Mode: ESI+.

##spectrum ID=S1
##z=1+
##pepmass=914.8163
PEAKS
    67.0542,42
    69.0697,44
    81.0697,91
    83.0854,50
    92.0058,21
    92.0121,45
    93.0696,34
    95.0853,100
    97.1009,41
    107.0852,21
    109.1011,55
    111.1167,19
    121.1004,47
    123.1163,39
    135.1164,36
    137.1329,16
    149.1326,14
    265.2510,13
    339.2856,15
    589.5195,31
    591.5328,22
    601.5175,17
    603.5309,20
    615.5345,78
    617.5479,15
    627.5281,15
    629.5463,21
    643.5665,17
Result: Ion formula C58H108NO6+; adduct and structure open. RT 25.8 min. CE 30.
Peaks: 67.0542: C5H7+; 69.0697: C5H9+; 81.0697: C6H9+; 83.0854: C6H11+; 93.0696: C7H9+; 95.0853: C7H11+; 97.1009: C7H13+; 107.0852: C8H11+; 109.1011: C8H13+; 111.1167: C8H15+; 121.1004: C9H13+; 123.1163: C9H15+; 135.1164: C10H15+; 137.1329: C10H17+; 149.1326: C11H17+; 265.2510: C18H33O+; 589.5195: C38H69O4+; 591.5328: C38H71O4+; 601.5175: C39H69O4+; 615.5345: C40H71O4+; 617.5479: C40H73O4+; 643.5665: C42H75O4+

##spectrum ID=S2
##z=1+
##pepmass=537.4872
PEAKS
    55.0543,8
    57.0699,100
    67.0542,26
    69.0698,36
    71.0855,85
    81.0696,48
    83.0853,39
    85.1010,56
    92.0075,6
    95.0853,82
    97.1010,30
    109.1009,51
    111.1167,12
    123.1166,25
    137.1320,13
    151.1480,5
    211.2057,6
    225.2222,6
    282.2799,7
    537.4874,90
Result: Ion formula C34H65O4+; adduct and structure open. RT 25.7 min. CE 30.
Peaks: 55.0543: C4H7+; 57.0699: C4H9+; 67.0542: C5H7+; 69.0698: C5H9+; 71.0855: C5H11+; 81.0696: C6H9+; 83.0853: C6H11+; 85.1010: C6H13+; 95.0853: C7H11+; 97.1010: C7H13+; 109.1009: C8H13+; 111.1167: C8H15+; 123.1166: C9H15+; 137.1320: C10H17+; 151.1480: C11H19+; 211.2057: C14H27O+; 537.4874: C34H65O4+ precursor

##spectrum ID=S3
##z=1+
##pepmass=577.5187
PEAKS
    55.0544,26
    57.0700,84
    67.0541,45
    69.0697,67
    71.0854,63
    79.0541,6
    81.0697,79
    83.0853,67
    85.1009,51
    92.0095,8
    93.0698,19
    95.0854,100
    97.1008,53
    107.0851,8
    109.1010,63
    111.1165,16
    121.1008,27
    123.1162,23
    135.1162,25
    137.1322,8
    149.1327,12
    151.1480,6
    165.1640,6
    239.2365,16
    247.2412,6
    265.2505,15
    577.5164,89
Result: Ion formula C37H69O4+; adduct and structure open. RT 25.8 min. CE 30.
Peaks: 55.0544: C4H7+; 57.0700: C4H9+; 67.0541: C5H7+; 69.0697: C5H9+; 71.0854: C5H11+; 79.0541: C6H7+; 81.0697: C6H9+; 83.0853: C6H11+; 85.1009: C6H13+; 93.0698: C7H9+; 95.0854: C7H11+; 97.1008: C7H13+; 107.0851: C8H11+; 109.1010: C8H13+; 111.1165: C8H15+; 121.1008: C9H13+; 123.1162: C9H15+; 135.1162: C10H15+; 137.1322: C10H17+; 149.1327: C11H17+; 151.1480: C11H19+; 165.1640: C12H21+; 239.2365: C16H31O+; 247.2412: C18H31+; 577.5164: C37H69O4+ precursor

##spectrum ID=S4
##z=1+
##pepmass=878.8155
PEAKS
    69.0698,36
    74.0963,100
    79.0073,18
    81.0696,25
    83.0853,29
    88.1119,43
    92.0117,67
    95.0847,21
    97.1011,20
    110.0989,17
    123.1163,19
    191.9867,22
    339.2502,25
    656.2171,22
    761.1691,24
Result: Ion formula C55H108NO6+; adduct and structure open. RT 25.8 min. CE 30.
Peaks: 69.0698: C5H9+; 81.0696: C6H9+; 83.0853: C6H11+; 95.0847: C7H11+; 97.1011: C7H13+; 123.1163: C9H15+

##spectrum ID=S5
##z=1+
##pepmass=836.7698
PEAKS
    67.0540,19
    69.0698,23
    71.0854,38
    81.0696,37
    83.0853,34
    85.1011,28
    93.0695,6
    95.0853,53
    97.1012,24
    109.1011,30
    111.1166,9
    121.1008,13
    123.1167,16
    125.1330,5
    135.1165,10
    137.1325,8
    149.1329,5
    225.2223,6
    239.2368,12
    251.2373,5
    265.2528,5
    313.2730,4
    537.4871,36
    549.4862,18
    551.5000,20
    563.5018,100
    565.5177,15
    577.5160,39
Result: Level 3: TG 49:1 | C52H98O6 | [M+NH4]+. RT 25.8 min. CE 30.
Peaks: 67.0540: C5H7+; 69.0698: C5H9+; 71.0854: C5H11+; 81.0696: C6H9+; 83.0853: C6H11+; 85.1011: C6H13+; 93.0695: C7H9+; 95.0853: C7H11+; 97.1012: C7H13+; 109.1011: C8H13+; 111.1166: C8H15+; 121.1008: C9H13+; 123.1167: C9H15+; 125.1330: C9H17+; 135.1165: C10H15+; 137.1325: C10H17+; 149.1329: C11H17+; 239.2368: C16H31O+; 265.2528: C18H33O+; 313.2730: C19H37O3+; 537.4871: C34H65O4+; 549.4862: C35H65O4+; 551.5000: C35H67O4+; 563.5018: C36H67O4+; 565.5177: C36H69O4+; 577.5160: C37H69O4+

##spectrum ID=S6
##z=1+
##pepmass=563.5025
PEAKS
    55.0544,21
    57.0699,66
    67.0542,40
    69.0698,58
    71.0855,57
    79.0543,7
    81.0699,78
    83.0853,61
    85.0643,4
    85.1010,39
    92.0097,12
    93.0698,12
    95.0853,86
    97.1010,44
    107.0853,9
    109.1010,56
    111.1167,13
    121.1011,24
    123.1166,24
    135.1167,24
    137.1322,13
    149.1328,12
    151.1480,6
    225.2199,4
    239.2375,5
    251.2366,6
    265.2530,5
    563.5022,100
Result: Ion formula C36H67O4+; adduct and structure open. RT 25.8 min. CE 30.
Peaks: 55.0544: C4H7+; 57.0699: C4H9+; 67.0542: C5H7+; 69.0698: C5H9+; 71.0855: C5H11+; 79.0543: C6H7+; 81.0699: C6H9+; 83.0853: C6H11+; 85.0643: C5H9O+; 85.1010: C6H13+; 93.0698: C7H9+; 95.0853: C7H11+; 97.1010: C7H13+; 107.0853: C8H11+; 109.1010: C8H13+; 111.1167: C8H15+; 121.1011: C9H13+; 123.1166: C9H15+; 135.1167: C10H15+; 137.1322: C10H17+; 149.1328: C11H17+; 151.1480: C11H19+; 225.2199: C15H29O+; 251.2366: C17H31O+; 563.5022: C36H67O4+ precursor

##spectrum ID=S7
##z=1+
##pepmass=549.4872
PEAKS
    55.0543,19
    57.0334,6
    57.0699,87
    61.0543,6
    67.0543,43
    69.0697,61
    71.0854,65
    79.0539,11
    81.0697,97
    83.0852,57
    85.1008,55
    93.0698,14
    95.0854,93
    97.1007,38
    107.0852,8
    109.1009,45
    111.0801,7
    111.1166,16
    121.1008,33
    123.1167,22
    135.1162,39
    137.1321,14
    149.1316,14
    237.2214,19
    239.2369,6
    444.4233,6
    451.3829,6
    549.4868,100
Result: Ion formula C35H65O4+; adduct and structure open. RT 25.8 min. CE 30.
Peaks: 55.0543: C4H7+; 57.0334: C3H5O+; 57.0699: C4H9+; 67.0543: C5H7+; 69.0697: C5H9+; 71.0854: C5H11+; 79.0539: C6H7+; 81.0697: C6H9+; 83.0852: C6H11+; 85.1008: C6H13+; 93.0698: C7H9+; 95.0854: C7H11+; 97.1007: C7H13+; 107.0852: C8H11+; 109.1009: C8H13+; 111.0801: C7H11O+; 111.1166: C8H15+; 121.1008: C9H13+; 123.1167: C9H15+; 135.1162: C10H15+; 137.1321: C10H17+; 149.1316: C11H17+; 237.2214: C16H29O+; 239.2369: C16H31O+; 549.4868: C35H65O4+ precursor

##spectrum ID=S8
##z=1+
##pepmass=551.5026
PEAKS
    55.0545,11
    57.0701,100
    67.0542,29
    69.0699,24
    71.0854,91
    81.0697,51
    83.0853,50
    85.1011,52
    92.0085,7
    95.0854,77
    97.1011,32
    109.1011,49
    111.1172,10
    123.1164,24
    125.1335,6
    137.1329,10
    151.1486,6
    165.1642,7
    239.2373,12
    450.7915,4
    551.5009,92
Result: Ion formula C35H67O4+; adduct and structure open. May be an in-source fragment of S5. RT 25.8 min. CE 30.
Peaks: 55.0545: C4H7+; 57.0701: C4H9+; 67.0542: C5H7+; 69.0699: C5H9+; 71.0854: C5H11+; 81.0697: C6H9+; 83.0853: C6H11+; 85.1011: C6H13+; 95.0854: C7H11+; 97.1011: C7H13+; 109.1011: C8H13+; 111.1172: C8H15+; 123.1164: C9H15+; 137.1329: C10H17+; 151.1486: C11H19+; 165.1642: C12H21+; 239.2373: C16H31O+; 551.5009: C35H67O4+ precursor

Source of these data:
Organism: Mus musculus
Acquired on: Thermo Q Exactive Orbitrap
Sample: material: differentiated adipocytes (cultured cells); time: 96 h; dose: 100 uM; strain: 3T3-L1; genotype: wild type; treatment: branched-chain fatty acid mix (iso-FA 16:0, iso-FA 17:0, anteiso-FA 17:0)
Title: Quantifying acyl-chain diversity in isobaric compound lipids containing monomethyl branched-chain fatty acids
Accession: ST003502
